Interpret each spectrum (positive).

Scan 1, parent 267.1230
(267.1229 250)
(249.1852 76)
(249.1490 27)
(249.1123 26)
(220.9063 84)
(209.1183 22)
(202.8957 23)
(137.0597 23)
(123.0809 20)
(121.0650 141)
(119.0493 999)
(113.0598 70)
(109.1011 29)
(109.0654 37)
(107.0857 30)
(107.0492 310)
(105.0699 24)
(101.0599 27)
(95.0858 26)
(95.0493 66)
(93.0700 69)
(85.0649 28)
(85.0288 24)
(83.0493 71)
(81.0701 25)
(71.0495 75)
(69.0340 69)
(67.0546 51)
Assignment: The ion is C14H19O5+. tR 442 s.
Peak assignments: 267.1229 = C14H19O5+ precursor; 121.0650 = C8H9O+; 119.0493 = C8H7O+; 113.0598 = C6H9O2+; 107.0492 = C7H7O+; 95.0493 = C6H7O+; 93.0700 = C7H9+; 83.0493 = C5H7O+; 71.0495 = C4H7O+; 69.0340 = C4H5O+; 67.0546 = C5H7+

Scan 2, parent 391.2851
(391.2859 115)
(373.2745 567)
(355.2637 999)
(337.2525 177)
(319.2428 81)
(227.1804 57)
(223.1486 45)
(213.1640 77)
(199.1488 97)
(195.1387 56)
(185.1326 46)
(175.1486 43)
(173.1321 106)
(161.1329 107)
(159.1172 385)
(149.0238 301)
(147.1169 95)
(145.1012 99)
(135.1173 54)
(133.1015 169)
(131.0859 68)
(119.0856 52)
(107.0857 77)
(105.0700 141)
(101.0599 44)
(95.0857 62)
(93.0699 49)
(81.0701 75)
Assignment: The ion is C24H39O4+. Class: Steroids and steroid derivatives. tR 452 s.
Peak assignments: 391.2859 = C24H39O4+ precursor; 373.2745 = C24H37O3+ loss of H2O; 355.2637 = C24H35O2+ loss of 2 H2O; 337.2525 = C24H33O+ loss of 3 H2O; 319.2428 = C24H31+ loss of H8O4; 227.1804 = C17H23+; 213.1640 = C16H21+; 199.1488 = C15H19+; 195.1387 = C12H19O2+; 185.1326 = C14H17+; 175.1486 = C13H19+; 173.1321 = C13H17+; 161.1329 = C12H17+; 159.1172 = C12H15+; 149.0238 = C8H5O3+; 147.1169 = C11H15+; 145.1012 = C11H13+; 135.1173 = C10H15+; 133.1015 = C10H13+; 131.0859 = C10H11+; 119.0856 = C9H11+; 107.0857 = C8H11+; 105.0700 = C8H9+; 101.0599 = C5H9O2+; 95.0857 = C7H11+; 93.0699 = C7H9+; 81.0701 = C6H9+

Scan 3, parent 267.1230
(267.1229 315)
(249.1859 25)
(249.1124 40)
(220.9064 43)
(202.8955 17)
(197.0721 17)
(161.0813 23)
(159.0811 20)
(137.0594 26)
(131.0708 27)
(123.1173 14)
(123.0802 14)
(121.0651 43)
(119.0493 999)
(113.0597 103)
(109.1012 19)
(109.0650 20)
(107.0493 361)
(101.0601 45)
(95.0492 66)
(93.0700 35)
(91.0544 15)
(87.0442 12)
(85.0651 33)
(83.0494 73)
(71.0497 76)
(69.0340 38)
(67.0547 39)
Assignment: The ion is C14H19O5+. tR 448 s.
Peak assignments: 267.1229 = C14H19O5+ precursor; 249.1124 = C14H17O4+ loss of H2O; 121.0651 = C8H9O+; 119.0493 = C8H7O+; 113.0597 = C6H9O2+; 107.0493 = C7H7O+; 101.0601 = C5H9O2+; 95.0492 = C6H7O+; 83.0494 = C5H7O+; 71.0497 = C4H7O+

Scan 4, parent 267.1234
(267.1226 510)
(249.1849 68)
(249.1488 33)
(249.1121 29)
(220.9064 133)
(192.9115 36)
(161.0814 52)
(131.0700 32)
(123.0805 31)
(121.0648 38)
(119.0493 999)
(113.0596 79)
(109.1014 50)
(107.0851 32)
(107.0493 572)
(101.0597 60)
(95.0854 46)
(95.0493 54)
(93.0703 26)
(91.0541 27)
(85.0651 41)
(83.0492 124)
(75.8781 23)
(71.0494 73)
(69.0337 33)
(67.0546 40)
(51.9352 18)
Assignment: The ion is C14H19O5+. tR 453 s.
Peak assignments: 267.1226 = C14H19O5+ precursor; 161.0814 = C7H13O4+; 119.0493 = C8H7O+; 113.0596 = C6H9O2+; 109.1014 = C8H13+; 107.0493 = C7H7O+; 101.0597 = C5H9O2+; 95.0854 = C7H11+; 95.0493 = C6H7O+; 85.0651 = C5H9O+; 83.0492 = C5H7O+; 71.0494 = C4H7O+; 67.0546 = C5H7+

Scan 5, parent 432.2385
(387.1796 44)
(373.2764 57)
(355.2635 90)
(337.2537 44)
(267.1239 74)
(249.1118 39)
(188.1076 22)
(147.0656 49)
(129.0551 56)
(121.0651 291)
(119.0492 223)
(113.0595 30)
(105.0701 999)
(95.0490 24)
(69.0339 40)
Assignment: Ion formula probably C24H34NO6+. tR 460 s.
Peak assignments: 387.1796 = C22H27O6+ loss of C2H7N; 267.1239 = C14H19O5+; 147.0656 = C6H11O4+; 129.0551 = C6H9O3+; 121.0651 = C8H9O+; 119.0492 = C8H7O+; 105.0701 = C8H9+; 69.0339 = C4H5O+

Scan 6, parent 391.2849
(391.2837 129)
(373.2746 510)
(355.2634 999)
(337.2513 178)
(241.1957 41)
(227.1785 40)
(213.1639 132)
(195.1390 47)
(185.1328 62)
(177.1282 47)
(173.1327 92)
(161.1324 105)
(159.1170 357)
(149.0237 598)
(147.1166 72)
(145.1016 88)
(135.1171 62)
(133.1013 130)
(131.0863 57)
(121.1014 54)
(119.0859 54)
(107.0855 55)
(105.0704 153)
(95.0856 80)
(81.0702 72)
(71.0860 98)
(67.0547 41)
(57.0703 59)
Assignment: The ion is C24H39O4+. tR 447 s.
Peak assignments: 391.2837 = C24H39O4+ precursor; 373.2746 = C24H37O3+ loss of H2O; 355.2634 = C24H35O2+ loss of 2 H2O; 241.1957 = C18H25+; 213.1639 = C16H21+; 195.1390 = C12H19O2+; 185.1328 = C14H17+; 177.1282 = C12H17O+; 173.1327 = C13H17+; 161.1324 = C12H17+; 159.1170 = C12H15+; 149.0237 = C8H5O3+; 147.1166 = C11H15+; 145.1016 = C11H13+; 135.1171 = C10H15+; 133.1013 = C10H13+; 131.0863 = C10H11+; 121.1014 = C9H13+; 119.0859 = C9H11+; 107.0855 = C8H11+; 105.0704 = C8H9+; 95.0856 = C7H11+; 81.0702 = C6H9+; 71.0860 = C5H11+; 67.0547 = C5H7+; 57.0703 = C4H9+

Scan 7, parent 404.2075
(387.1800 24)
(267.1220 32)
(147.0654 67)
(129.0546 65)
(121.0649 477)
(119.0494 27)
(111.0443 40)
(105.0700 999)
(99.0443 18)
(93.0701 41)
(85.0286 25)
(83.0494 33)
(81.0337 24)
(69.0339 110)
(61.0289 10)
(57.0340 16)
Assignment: C22H30NO6+; most likely C22H26O6 as [M+NH4]+. No structure assigned. tR 438 s.
Possible structures for C22H26O6 [M+NH4]+ (probability): Cc1ccc(C2OC3COC(c4ccc(C)cc4)OC3C(C(O)CO)O2)cc1 (47%); Cc1ccc(C2OCC(C(O)C(O)C3COC(c4ccc(C)cc4)O3)O2)cc1 (9%); Cc1ccccc1C1OC2COC(c3ccccc3C)OC2C(C(O)CO)O1 (4%); Cc1ccc(C2OCC(C3OC(c4ccc(C)cc4)OC3C(O)CO)O2)cc1 (3%); something else (37%)
Peak assignments: 147.0654 = C6H11O4+; 129.0546 = C6H9O3+; 121.0649 = C8H9O+; 111.0443 = C6H7O2+; 105.0700 = C8H9+; 93.0701 = C7H9+; 69.0339 = C4H5O+

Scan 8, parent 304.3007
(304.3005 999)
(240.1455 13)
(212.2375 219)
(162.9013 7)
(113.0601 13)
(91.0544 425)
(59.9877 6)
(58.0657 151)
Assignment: [M]+ of C21H38N: Benzododecinium, CCCCCCCCCCCC[N+](C)(C)Cc1ccccc1, or an isomer much like it. Class: Benzene and substituted derivatives. tR 450 s.
Possible structures for C21H38N [M]+ (probability): Benzododecinium, CCCCCCCCCCCC[N+](C)(C)Cc1ccccc1 (97%); something else (3%)
Peak assignments: 304.3005 = C21H38N+ precursor; 212.2375 = C14H30N+ loss of C7H8; 91.0544 = C7H7+; 58.0657 = C3H8N+

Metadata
Organism or sample type: Mus musculus
Mass spectrometer: Q Exactive
Study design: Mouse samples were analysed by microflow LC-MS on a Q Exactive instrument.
Preparation in this study: Microflow LC on a Q Exactive.
This injection: method: microflow LC, Q Exactive
Data set: 07192021 samples QE data
Keywords: mouse
